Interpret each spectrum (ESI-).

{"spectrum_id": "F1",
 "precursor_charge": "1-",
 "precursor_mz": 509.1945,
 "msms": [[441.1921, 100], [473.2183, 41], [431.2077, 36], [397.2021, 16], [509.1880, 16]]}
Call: Ion C26H34ClO8-, likely [M+Cl]- of C26H34O8; structure open.
Annotated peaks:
  473.2183: C26H33O8- (loss of HCl)
  441.1921: C25H29O7- (loss of CH5ClO)
  431.2077: C24H31O7- (loss of C2H3ClO)
  397.2021: C24H29O5- (loss of C2H5ClO3)

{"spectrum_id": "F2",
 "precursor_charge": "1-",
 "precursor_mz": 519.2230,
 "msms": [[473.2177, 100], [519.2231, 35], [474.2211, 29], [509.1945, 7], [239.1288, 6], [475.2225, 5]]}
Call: Composition C27H35O10-; not identified further. Likely class: Steroids and steroid derivatives.
Annotated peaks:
  519.2231: C27H35O10- (precursor)
  473.2177: C26H33O8- (loss of CH2O2)
  239.1288: C13H19O4-

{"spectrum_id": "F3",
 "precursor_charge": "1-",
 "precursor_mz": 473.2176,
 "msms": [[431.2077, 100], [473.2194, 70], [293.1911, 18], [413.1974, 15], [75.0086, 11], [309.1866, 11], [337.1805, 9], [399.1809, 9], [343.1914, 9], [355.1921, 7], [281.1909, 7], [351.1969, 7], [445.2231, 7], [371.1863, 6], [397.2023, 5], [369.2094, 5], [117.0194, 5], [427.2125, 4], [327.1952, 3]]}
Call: Composition C26H33O8-; not identified further.
Annotated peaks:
  473.2194: C26H33O8- (precursor)
  445.2231: C25H33O7- (loss of CO)
  431.2077: C24H31O7- (loss of C2H2O)
  427.2125: C25H31O6- (loss of CH2O2)
  413.1974: C24H29O6- (loss of C2H4O2)
  399.1809: C23H27O6- (loss of C3H6O2)
  397.2023: C24H29O5- (loss of C2H4O3)
  371.1863: C22H27O5- (loss of C4H6O3)
  355.1921: C22H27O4- (loss of C4H6O4)
  351.1969: C23H27O3- (loss of C3H6O5)
  343.1914: C21H27O4- (loss of C5H6O4)
  337.1805: C22H25O3- (loss of C4H8O5)
  309.1866: C21H25O2- (loss of C5H8O6)
  293.1911: C21H25O- (loss of C5H8O7)
  281.1909: C20H25O- (loss of C6H8O7)
  117.0194: C4H5O4-
  75.0086: C2H3O3-

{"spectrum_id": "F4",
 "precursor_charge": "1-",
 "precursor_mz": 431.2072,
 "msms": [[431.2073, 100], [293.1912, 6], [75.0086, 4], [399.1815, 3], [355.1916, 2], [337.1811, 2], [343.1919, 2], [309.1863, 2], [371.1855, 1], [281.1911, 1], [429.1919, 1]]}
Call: Composition C24H31O7-; not identified further.
Annotated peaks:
  431.2073: C24H31O7- (precursor)
  399.1815: C23H27O6- (loss of CH4O)
  355.1916: C22H27O4- (loss of C2H4O3)
  343.1919: C21H27O4- (loss of C3H4O3)
  337.1811: C22H25O3- (loss of C2H6O4)
  309.1863: C21H25O2- (loss of C3H6O5)
  293.1912: C21H25O- (loss of C3H6O6)
  281.1911: C20H25O- (loss of C4H6O6)
  75.0086: C2H3O3-

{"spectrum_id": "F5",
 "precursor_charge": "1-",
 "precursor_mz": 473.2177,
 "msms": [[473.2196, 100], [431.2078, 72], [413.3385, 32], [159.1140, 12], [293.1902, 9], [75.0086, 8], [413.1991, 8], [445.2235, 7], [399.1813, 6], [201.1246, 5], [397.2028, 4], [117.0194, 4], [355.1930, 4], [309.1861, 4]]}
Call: Composition C26H33O8-; not identified further.
Annotated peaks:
  473.2196: C26H33O8- (precursor)
  445.2235: C25H33O7- (loss of CO)
  431.2078: C24H31O7- (loss of C2H2O)
  399.1813: C23H27O6- (loss of C3H6O2)
  397.2028: C24H29O5- (loss of C2H4O3)
  309.1861: C21H25O2- (loss of C5H8O6)
  117.0194: C4H5O4-
  75.0086: C2H3O3-

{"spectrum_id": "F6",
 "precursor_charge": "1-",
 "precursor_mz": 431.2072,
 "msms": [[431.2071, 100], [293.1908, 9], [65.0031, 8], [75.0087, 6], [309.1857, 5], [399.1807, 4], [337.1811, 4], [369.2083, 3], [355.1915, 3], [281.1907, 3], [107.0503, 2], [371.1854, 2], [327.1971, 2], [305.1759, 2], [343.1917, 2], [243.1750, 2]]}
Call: Composition C24H31O7-; not identified further.
Annotated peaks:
  431.2071: C24H31O7- (precursor)
  399.1807: C23H27O6- (loss of CH4O)
  369.2083: C23H29O4- (loss of CH2O3)
  355.1915: C22H27O4- (loss of C2H4O3)
  343.1917: C21H27O4- (loss of C3H4O3)
  337.1811: C22H25O3- (loss of C2H6O4)
  327.1971: C21H27O3- (loss of C3H4O4)
  309.1857: C21H25O2- (loss of C3H6O5)
  305.1759: C18H25O4- (loss of C6H6O3)
  293.1908: C21H25O- (loss of C3H6O6)
  281.1907: C20H25O- (loss of C4H6O6)
  243.1750: C17H23O- (loss of C7H8O6)
  107.0503: C7H7O-
  75.0087: C2H3O3-
  65.0031: C4HO-

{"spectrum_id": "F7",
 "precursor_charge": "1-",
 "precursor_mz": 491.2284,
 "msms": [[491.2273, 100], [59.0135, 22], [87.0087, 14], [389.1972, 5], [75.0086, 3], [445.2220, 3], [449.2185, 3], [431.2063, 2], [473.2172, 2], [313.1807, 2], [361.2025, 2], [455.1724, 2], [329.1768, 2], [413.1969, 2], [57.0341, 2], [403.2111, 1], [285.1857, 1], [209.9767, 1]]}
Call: Composition C26H35O9-; not identified further.
Annotated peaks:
  491.2273: C26H35O9- (precursor)
  473.2172: C26H33O8- (loss of H2O)
  449.2185: C24H33O8- (loss of C2H2O)
  413.1969: C24H29O6- (loss of C2H6O3)
  389.1972: C22H29O6- (loss of C4H6O3)
  361.2025: C21H29O5- (loss of C5H6O4)
  329.1768: C20H25O4- (loss of C6H10O5)
  313.1807: C20H25O3- (loss of C6H10O6)
  285.1857: C19H25O2-
  87.0087: C3H3O3-
  75.0086: C2H3O3-
  59.0135: C2H3O2-
  57.0341: C3H5O-

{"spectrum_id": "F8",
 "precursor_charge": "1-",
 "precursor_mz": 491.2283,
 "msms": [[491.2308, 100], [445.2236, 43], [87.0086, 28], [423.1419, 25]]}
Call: Composition C26H35O9-; not identified further.
Annotated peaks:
  491.2308: C26H35O9- (precursor)
  445.2236: C25H33O7- (loss of CH2O2)
  87.0086: C3H3O3-

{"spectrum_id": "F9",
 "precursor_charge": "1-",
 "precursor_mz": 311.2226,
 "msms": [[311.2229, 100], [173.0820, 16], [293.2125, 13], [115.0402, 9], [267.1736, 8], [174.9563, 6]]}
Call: Composition C18H31O4-; not identified further. Likely class: Fatty Acyls.
Annotated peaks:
  311.2229: C18H31O4- (precursor)
  293.2125: C18H29O3- (loss of H2O)
  173.0820: C8H13O4- (loss of C10H18)
  115.0402: C5H7O3- (loss of C13H24O)

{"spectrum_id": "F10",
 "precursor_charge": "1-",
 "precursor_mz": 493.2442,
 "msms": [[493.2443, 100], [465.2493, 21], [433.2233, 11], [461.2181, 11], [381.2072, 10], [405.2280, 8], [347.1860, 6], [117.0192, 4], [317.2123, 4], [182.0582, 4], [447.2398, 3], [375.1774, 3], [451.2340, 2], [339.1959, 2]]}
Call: Composition C26H37O9-; not identified further.
Annotated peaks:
  493.2443: C26H37O9- (precursor)
  465.2493: C25H37O8- (loss of CO)
  461.2181: C25H33O8- (loss of CH4O)
  451.2340: C24H35O8- (loss of C2H2O)
  447.2398: C25H35O7- (loss of CH2O2)
  433.2233: C24H33O7- (loss of C2H4O2)
  405.2280: C23H33O6- (loss of C3H4O3)
  381.2072: C24H29O4- (loss of C2H8O5)
  347.1860: C20H27O5- (loss of C6H10O4)
  339.1959: C22H27O3- (loss of C4H10O6)
  317.2123: C20H29O3- (loss of C6H8O6)
  182.0582: C9H10O4-•
  117.0192: C4H5O4-

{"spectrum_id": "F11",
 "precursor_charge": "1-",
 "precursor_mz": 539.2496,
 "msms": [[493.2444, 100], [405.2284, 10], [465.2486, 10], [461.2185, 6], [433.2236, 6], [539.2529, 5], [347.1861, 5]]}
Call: Composition C27H39O11-; not identified further.
Annotated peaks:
  539.2529: C27H39O11- (precursor)
  493.2444: C26H37O9- (loss of CH2O2)
  465.2486: C25H37O8- (loss of C2H2O3)
  461.2185: C25H33O8- (loss of C2H6O3)
  433.2236: C24H33O7- (loss of C3H6O4)
  405.2284: C23H33O6- (loss of C4H6O5)
  347.1861: C20H27O5- (loss of C7H12O6)

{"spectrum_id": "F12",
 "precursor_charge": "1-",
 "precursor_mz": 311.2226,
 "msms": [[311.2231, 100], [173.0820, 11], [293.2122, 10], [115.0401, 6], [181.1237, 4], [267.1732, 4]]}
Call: Composition C18H31O4-; not identified further. Likely class: Fatty Acyls.
Annotated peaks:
  311.2231: C18H31O4- (precursor)
  293.2122: C18H29O3- (loss of H2O)
  181.1237: C11H17O2- (loss of C7H14O2)
  173.0820: C8H13O4- (loss of C10H18)
  115.0401: C5H7O3- (loss of C13H24O)

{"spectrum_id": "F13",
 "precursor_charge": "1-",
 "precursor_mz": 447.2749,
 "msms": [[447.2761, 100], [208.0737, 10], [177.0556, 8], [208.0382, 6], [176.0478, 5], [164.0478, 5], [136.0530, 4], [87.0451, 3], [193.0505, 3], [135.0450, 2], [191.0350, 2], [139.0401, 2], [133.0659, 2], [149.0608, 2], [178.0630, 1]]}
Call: Best ion formula, uncertain: C26H39O6-.
Annotated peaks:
  447.2761: C26H39O6- (precursor)
  208.0737: C11H12O4-•
  208.0382: C10H8O5-•
  193.0505: C10H9O4-
  191.0350: C10H7O4-
  178.0630: C10H10O3-•
  177.0556: C10H9O3-
  176.0478: C10H8O3-•
  164.0478: C9H8O3-•
  149.0608: C9H9O2-
  139.0401: C7H7O3-
  136.0530: C8H8O2-•
  135.0450: C8H7O2-
  133.0659: C9H9O-
  87.0451: C4H7O2-

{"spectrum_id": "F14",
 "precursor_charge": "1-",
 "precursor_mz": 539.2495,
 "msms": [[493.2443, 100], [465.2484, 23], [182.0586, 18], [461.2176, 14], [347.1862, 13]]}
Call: Composition C27H39O11-; not identified further.
Annotated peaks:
  493.2443: C26H37O9- (loss of CH2O2)
  465.2484: C25H37O8- (loss of C2H2O3)
  461.2176: C25H33O8- (loss of C2H6O3)
  347.1862: C20H27O5- (loss of C7H12O6)
  182.0586: C9H10O4-•

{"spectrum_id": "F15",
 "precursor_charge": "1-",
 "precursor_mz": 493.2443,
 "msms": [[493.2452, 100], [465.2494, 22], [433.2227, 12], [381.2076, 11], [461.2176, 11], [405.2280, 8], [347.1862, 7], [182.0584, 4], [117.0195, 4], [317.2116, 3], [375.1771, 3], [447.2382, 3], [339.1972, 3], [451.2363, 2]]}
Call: Composition C26H37O9-; not identified further.
Annotated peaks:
  493.2452: C26H37O9- (precursor)
  465.2494: C25H37O8- (loss of CO)
  461.2176: C25H33O8- (loss of CH4O)
  447.2382: C25H35O7- (loss of CH2O2)
  433.2227: C24H33O7- (loss of C2H4O2)
  405.2280: C23H33O6- (loss of C3H4O3)
  381.2076: C24H29O4- (loss of C2H8O5)
  347.1862: C20H27O5- (loss of C6H10O4)
  339.1972: C22H27O3- (loss of C4H10O6)
  317.2116: C20H29O3- (loss of C6H8O6)
  182.0584: C9H10O4-•
  117.0195: C4H5O4-

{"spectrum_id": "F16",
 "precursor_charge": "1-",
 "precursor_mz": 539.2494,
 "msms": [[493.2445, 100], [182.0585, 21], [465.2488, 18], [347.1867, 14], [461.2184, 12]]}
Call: Composition C27H39O11-; not identified further.
Annotated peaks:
  493.2445: C26H37O9- (loss of CH2O2)
  465.2488: C25H37O8- (loss of C2H2O3)
  461.2184: C25H33O8- (loss of C2H6O3)
  347.1867: C20H27O5- (loss of C7H12O6)
  182.0585: C9H10O4-•

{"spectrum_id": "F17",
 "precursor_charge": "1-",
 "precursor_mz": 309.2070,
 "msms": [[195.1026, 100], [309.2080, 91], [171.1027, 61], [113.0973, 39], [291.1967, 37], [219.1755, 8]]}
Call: Composition C18H29O4-; not identified further.
Annotated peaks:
  309.2080: C18H29O4- (precursor)
  291.1967: C18H27O3- (loss of H2O)
  219.1755: C15H23O- (loss of C3H6O3)
  195.1026: C11H15O3- (loss of C7H14O)
  171.1027: C9H15O3- (loss of C9H14O)
  113.0973: C7H13O- (loss of C11H16O3)

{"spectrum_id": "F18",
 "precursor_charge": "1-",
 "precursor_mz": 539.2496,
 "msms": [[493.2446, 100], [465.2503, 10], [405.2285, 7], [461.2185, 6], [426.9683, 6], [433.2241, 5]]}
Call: Composition C27H39O11-; not identified further.
Annotated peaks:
  493.2446: C26H37O9- (loss of CH2O2)
  465.2503: C25H37O8- (loss of C2H2O3)
  461.2185: C25H33O8- (loss of C2H6O3)
  433.2241: C24H33O7- (loss of C3H6O4)
  405.2285: C23H33O6- (loss of C4H6O5)
